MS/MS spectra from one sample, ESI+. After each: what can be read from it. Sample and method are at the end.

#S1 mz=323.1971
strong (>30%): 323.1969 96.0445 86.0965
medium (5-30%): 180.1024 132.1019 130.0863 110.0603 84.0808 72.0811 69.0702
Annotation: The ion is C17H27N2O4+. Retention 2.7 min.
Peak assignments: m/z 69.0702 C5H9+ | m/z 72.0811 C4H10N+ | m/z 84.0808 C5H10N+ | m/z 86.0965 C5H12N+ | m/z 96.0445 C5H6NO+ | m/z 110.0603 C6H8NO+ | m/z 130.0863 C6H12NO2+ | m/z 132.1019 C6H14NO2+ | m/z 180.1024 C10H14NO2+ | m/z 323.1969 precursor

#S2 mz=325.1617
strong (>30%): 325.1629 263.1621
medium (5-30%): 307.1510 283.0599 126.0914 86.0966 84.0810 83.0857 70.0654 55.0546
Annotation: Level 4: C13H20N6O4 | [M+H]+. Retention 2.8 min.
Peak assignments: m/z 55.0546 C4H7+ | m/z 70.0654 C4H8N+ | m/z 83.0857 C6H11+ | m/z 84.0810 C5H10N+ | m/z 86.0966 C5H12N+ | m/z 126.0914 C7H12NO+ | m/z 263.1621 C12H19N6O+ | m/z 307.1510 C13H19N6O3+ | m/z 325.1629 precursor

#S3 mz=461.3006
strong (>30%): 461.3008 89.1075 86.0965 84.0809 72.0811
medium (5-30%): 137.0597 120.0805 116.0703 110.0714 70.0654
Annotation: Best formula C26H40N2O5 as [M+H]+; not identified further. Retention 2.8 min.
Peak assignments: m/z 70.0654 C4H8N+ | m/z 72.0811 C4H10N+ | m/z 84.0809 C5H10N+ | m/z 86.0965 C5H12N+ | m/z 89.1075 C4H13N2+ | m/z 116.0703 C5H10NO2+ | m/z 120.0805 C8H10N+ | m/z 137.0597 C8H9O2+ | m/z 461.3008 precursor

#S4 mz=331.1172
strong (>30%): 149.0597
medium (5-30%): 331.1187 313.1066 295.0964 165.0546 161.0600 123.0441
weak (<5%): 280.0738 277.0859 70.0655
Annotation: C18H19O6+; most likely C18H18O6 as [M+H]+. No structure assigned. Retention 2.8 min.
Possible structures for C18H18O6 [M+H]+ (probability): 3,4-bis[(3,4-dihydroxyphenyl)methyl]oxolan-2-one, O=C1OCC(Cc2ccc(O)c(O)c2)C1Cc1ccc(O)c(O)c1 (13%) | O=C1OCC(Cc2cc(O)cc(O)c2)C1Cc1cc(O)cc(O)c1 (in silico) (6%) | not listed (81%)
Peak assignments: m/z 123.0441 C7H7O2+ | m/z 149.0597 C9H9O2+ | m/z 161.0600 C10H9O2+ | m/z 165.0546 C9H9O3+ | m/z 295.0964 C18H15O4+ | m/z 313.1066 C18H17O5+ | m/z 331.1187 precursor

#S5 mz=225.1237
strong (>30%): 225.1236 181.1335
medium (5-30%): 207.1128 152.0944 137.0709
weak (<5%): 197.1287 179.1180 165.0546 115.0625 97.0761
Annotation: C11H17N2O3+; most likely C11H16N2O3 as [M+H]+. No structure assigned. Retention 2.8 min.
Peak assignments: m/z 97.0761 C5H9N2+ | m/z 137.0709 C7H9N2O+ | m/z 152.0944 C8H12N2O+• | m/z 165.0546 C9H9O3+ | m/z 179.1180 C10H15N2O+ | m/z 181.1335 C10H17N2O+ | m/z 197.1287 C10H17N2O2+ | m/z 207.1128 C11H15N2O2+ | m/z 225.1236 precursor

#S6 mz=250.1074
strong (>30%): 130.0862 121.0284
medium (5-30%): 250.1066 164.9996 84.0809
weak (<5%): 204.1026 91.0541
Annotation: C13H16NO4+; most likely C13H15NO4 as [M+H]+. No structure assigned. Retention 2.8 min.
Possible structures for C13H15NO4 [M+H]+ (probability): 1-(4-hydroxybenzoyl)piperidine-2-carboxylic acid, O=C(O)C1CCCCN1C(=O)c1ccc(O)cc1 (12%) | 1-(4-hydroxybenzoyl)-2-methylpyrrolidine-2-carboxylic acid, CC1(C(=O)O)CCCN1C(=O)c1ccc(O)cc1 (5%) | not listed (83%)
Peak assignments: m/z 84.0809 C5H10N+ | m/z 121.0284 C7H5O2+ | m/z 130.0862 C6H12NO2+ | m/z 250.1066 precursor

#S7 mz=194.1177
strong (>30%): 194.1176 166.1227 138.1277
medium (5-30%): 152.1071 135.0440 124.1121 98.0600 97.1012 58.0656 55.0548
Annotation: The ion is C11H16NO2+. Retention 2.8 min.
Peak assignments: m/z 55.0548 C4H7+ | m/z 58.0656 C3H8N+ | m/z 97.1012 C7H13+ | m/z 98.0600 C5H8NO+ | m/z 124.1121 C8H14N+ | m/z 135.0440 C8H7O2+ | m/z 138.1277 C9H16N+ | m/z 152.1071 C9H14NO+ | m/z 166.1227 C10H16NO+ | m/z 194.1176 precursor

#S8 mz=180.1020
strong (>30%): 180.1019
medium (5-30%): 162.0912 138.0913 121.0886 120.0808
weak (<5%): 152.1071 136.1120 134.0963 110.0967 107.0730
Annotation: The ion is C10H14NO2+. Retention 2.8 min.
Peak assignments: m/z 110.0967 C7H12N+ | m/z 120.0808 C8H10N+ | m/z 121.0886 C8H11N+• | m/z 134.0963 C9H12N+ | m/z 136.1120 C9H14N+ | m/z 138.0913 C8H12NO+ | m/z 152.1071 C9H14NO+ | m/z 162.0912 C10H12NO+ | m/z 180.1019 precursor

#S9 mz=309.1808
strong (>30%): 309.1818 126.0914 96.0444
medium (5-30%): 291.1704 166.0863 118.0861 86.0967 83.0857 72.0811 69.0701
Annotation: The ion is C16H25N2O4+. Retention 2.9 min.
Peak assignments: m/z 69.0701 C5H9+ | m/z 72.0811 C4H10N+ | m/z 83.0857 C6H11+ | m/z 86.0967 C5H12N+ | m/z 96.0444 C5H6NO+ | m/z 118.0861 C5H12NO2+ | m/z 126.0914 C7H12NO+ | m/z 166.0863 C9H12NO2+ | m/z 291.1704 C16H23N2O3+ | m/z 309.1818 precursor

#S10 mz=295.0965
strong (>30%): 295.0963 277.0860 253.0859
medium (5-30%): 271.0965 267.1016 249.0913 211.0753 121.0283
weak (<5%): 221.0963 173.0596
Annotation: The ion is C18H15O4+. Retention 2.9 min.
Peak assignments: m/z 121.0283 C7H5O2+ | m/z 211.0753 C14H11O2+ | m/z 249.0913 C17H13O2+ | m/z 253.0859 C16H13O3+ | m/z 267.1016 C17H15O3+ | m/z 277.0860 C18H13O3+ | m/z 295.0963 precursor

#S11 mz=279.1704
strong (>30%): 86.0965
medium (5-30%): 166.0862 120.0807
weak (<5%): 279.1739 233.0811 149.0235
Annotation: The ion is C15H23N2O3+. Retention 2.9 min.
Peak assignments: m/z 86.0965 C5H12N+ | m/z 120.0807 C8H10N+ | m/z 166.0862 C9H12NO2+

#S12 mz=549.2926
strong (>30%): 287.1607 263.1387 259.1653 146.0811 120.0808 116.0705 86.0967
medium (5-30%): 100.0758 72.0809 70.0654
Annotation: C27H41N4O8+; most likely C27H40N4O8 as [M+H]+. No structure assigned. Retention 2.9 min.
Peak assignments: m/z 70.0654 C4H8N+ | m/z 72.0809 C4H10N+ | m/z 86.0967 C5H12N+ | m/z 100.0758 C5H10NO+ | m/z 116.0705 C5H10NO2+ | m/z 120.0808 C8H10N+ | m/z 146.0811 C6H12NO3+ | m/z 259.1653 C12H23N2O4+ | m/z 263.1387 C14H19N2O3+ | m/z 287.1607 C13H23N2O5+

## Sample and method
Sample origin: Homo sapiens
MS platform: Q Exactive
Run details: treatment: Rox diet; time: 14 days before diet; clinical group: rheumatoid arthritis; material: feces
Project: Pilot Data - Human Rheumatoid arthritis
Keywords: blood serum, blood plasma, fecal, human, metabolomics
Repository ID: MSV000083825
